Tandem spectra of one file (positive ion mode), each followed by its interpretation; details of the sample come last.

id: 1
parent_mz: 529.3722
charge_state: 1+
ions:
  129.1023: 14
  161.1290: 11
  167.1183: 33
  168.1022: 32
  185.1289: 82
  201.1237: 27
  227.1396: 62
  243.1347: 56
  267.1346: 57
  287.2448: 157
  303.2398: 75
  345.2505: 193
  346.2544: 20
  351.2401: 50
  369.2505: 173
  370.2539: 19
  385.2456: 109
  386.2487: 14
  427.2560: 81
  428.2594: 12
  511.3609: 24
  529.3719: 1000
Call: Ion C25H49N6O6+, likely [M+H]+ of C25H48N6O6; structure open. It comes off at 117 s.
Peaks:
- 129.1023 C6H13N2O+
- 161.1290 C7H17N2O2+
- 167.1183 C9H15N2O+
- 168.1022 C9H14NO2+
- 185.1289 C9H17N2O2+
- 201.1237 C9H17N2O3+
- 227.1396 C11H19N2O3+
- 287.2448 C14H31N4O2+
- 303.2398 C14H31N4O3+
- 345.2505 C16H33N4O4+
- 351.2401 C18H31N4O3+
- 369.2505 C18H33N4O4+
- 385.2456 C18H33N4O5+
- 427.2560 C20H35N4O6+
- 511.3609 C25H47N6O5+ loss of H2O
- 529.3719 C25H49N6O6+ (precursor)
Possible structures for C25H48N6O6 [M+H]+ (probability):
- CC(=O)NCCCCCNC(=O)CCC(=O)NCCCCCNC(=O)CCC(=O)N(O)CCCCCN (in silico): 0.05
- CC(=O)NCCCCCNC(=O)CCC(=O)N(O)CCCCCNC(=O)CCC(=O)NCCCCCN (in silico): 0.04
- CC(=O)NCCCCCNC(=O)CCC(=O)NCCCCCNC(=O)CCC(=O)NCCCCCNO: 0.03
- none of these: 0.88

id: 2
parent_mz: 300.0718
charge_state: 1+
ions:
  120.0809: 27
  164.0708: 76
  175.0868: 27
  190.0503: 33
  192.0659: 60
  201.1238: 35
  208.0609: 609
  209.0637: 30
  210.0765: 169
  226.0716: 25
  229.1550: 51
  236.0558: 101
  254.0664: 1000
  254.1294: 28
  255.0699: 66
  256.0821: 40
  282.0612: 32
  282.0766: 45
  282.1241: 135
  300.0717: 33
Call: Ion C12H14NO8+, likely [M+H]+ of C12H13NO8; structure open. It comes off at 137 s.
Peaks:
- 164.0708 C9H10NO2+
- 192.0659 C10H10NO3+
- 208.0609 C10H10NO4+ loss of C2H4O4
- 210.0765 C10H12NO4+ loss of C2H2O4
- 236.0558 C11H10NO5+ loss of CH2O2 + H2O
- 254.0664 C11H12NO6+ loss of CH2O2
- 300.0717 C12H14NO8+ (precursor)
Possible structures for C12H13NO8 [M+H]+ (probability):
- 2-(4,5-dimethoxy-2-nitrophenyl)butanedioic acid, COc1cc(C(CC(=O)O)C(=O)O)c([N+](=O)[O-])cc1OC: 0.38
- none of these: 0.62

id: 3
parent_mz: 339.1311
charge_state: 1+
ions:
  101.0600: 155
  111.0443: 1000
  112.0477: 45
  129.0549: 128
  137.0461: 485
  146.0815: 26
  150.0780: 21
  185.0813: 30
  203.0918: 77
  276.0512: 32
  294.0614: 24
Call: Ion C14H19N4O6+, likely [M+H]+ of C14H18N4O6; structure open. It comes off at 127 s.
Peaks:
- 101.0600 C5H9O2+
- 111.0443 C6H7O2+
- 129.0549 C6H9O3+
- 137.0461 C5H5N4O+
- 203.0918 C9H15O5+

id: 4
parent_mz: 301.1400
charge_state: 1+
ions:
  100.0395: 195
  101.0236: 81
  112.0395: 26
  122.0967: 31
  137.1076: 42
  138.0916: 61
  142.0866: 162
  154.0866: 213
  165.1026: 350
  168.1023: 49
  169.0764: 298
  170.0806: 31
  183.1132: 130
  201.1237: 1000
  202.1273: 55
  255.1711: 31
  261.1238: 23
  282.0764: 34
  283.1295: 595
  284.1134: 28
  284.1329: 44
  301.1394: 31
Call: The ion is C13H21N2O6+. It comes off at 127 s.
Peaks:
- 100.0395 C4H6NO2+
- 101.0236 C4H5O3+
- 137.1076 C8H13N2+
- 138.0916 C8H12NO+
- 142.0866 C7H12NO2+
- 154.0866 C8H12NO2+
- 165.1026 C9H13N2O+
- 168.1023 C9H14NO2+
- 169.0764 C11H9N2+
- 183.1132 C9H15N2O2+
- 201.1237 C9H17N2O3+
- 283.1295 C13H19N2O5+ loss of H2O
- 301.1394 C13H21N2O6+ (precursor)

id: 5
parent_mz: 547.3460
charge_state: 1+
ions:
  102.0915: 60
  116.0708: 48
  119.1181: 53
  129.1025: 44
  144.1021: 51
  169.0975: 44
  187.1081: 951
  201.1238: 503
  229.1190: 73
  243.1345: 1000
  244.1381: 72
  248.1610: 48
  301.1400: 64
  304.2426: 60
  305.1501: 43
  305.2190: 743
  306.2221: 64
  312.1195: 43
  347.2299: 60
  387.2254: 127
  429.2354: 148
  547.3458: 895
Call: Ion C24H47N6O8+, likely [M+H]+ of C24H46N6O8; structure open. It comes off at 122 s.
Peaks:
- 102.0915 C5H12NO+
- 116.0708 C5H10NO2+
- 119.1181 C5H15N2O+
- 129.1025 C6H13N2O+
- 144.1021 C7H14NO2+
- 169.0975 C8H13N2O2+
- 187.1081 C8H15N2O3+
- 201.1238 C9H17N2O3+
- 248.1610 C10H22N3O4+
- 301.1400 C13H21N2O6+
- 305.2190 C13H29N4O4+
- 347.2299 C15H31N4O5+
- 429.2354 C19H33N4O7+
- 547.3458 C24H47N6O8+ (precursor)
Possible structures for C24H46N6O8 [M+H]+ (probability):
- CC(=O)N(O)CCCCCNC(=O)CCC(=O)N(O)CCCCCNC(=O)CCC(=O)N(O)CCCCN: 0.52
- none of these: 0.48

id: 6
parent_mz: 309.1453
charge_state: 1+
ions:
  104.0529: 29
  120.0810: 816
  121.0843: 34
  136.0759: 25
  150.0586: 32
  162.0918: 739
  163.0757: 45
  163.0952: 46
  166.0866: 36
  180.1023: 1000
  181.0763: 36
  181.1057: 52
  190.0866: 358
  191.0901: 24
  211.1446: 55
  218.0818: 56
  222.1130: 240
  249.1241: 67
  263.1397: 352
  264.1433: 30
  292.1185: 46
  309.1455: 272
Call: Ion C15H21N2O5+, likely [M+H]+ of C15H20N2O5; structure open. It comes off at 145 s.
Peaks:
- 120.0810 C8H10N+
- 162.0918 C10H12NO+
- 163.0757 C10H11O2+
- 180.1023 C10H14NO2+
- 190.0866 C11H12NO2+
- 211.1446 C11H19N2O2+ loss of C4H2O3
- 218.0818 C12H12NO3+ loss of C3H9NO2
- 222.1130 C12H16NO3+ loss of C3H5NO2
- 249.1241 C13H17N2O3+ loss of C2H4O2
- 263.1397 C14H19N2O3+ loss of CH2O2
- 292.1185 C15H18NO5+ loss of NH3
- 309.1455 C15H21N2O5+ (precursor)

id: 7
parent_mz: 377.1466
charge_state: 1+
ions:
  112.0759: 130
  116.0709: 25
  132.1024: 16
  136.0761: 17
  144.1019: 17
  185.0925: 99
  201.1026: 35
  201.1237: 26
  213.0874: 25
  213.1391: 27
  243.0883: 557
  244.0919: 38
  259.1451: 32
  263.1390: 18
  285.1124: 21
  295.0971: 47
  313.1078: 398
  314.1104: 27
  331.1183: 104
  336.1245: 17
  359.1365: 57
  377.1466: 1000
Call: Riboflavin, Cc1cc2nc3c(=O)[nH]c(=O)nc-3n(CC(O)C(O)C(O)CO)c2cc1C or a close isomer (C17H20N4O6, [M+H]+). It comes off at 135 s.
Peaks:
- 112.0759 C6H10NO+
- 116.0709 C5H10NO2+
- 185.0925 C8H13N2O3+
- 201.1026 C12H13N2O+
- 201.1237 C9H17N2O3+
- 213.0874 C9H13N2O4+
- 213.1391 C14H17N2+
- 243.0883 C12H11N4O2+
- 259.1451 C15H19N2O2+
- 359.1365 C17H19N4O5+ loss of H2O
- 377.1466 C17H21N4O6+ (precursor)

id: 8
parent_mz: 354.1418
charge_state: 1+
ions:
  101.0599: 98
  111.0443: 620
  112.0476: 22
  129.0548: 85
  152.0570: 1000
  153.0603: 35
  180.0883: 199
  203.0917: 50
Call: Ion C14H20N5O6+, likely [M+H]+ of C14H19N5O6; structure open. It comes off at 119 s.
Peaks:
- 101.0599 C5H9O2+
- 111.0443 C6H7O2+
- 129.0548 C6H9O3+
- 152.0570 C5H6N5O+
- 180.0883 C7H10N5O+
- 203.0917 C9H15O5+

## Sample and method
Organism or sample type: Mucilaginibacter sp. YR332
Instrument: Q Exactive
Sample metadata: medium: R2A; strain: Mucilaginibacter sp. YR332; material: culture supernatant; method: C18 reverse phase, positive mode, Q Exactive; extract: methanol-water (1:1)
Data set: Populus trees 153 microbial isolates
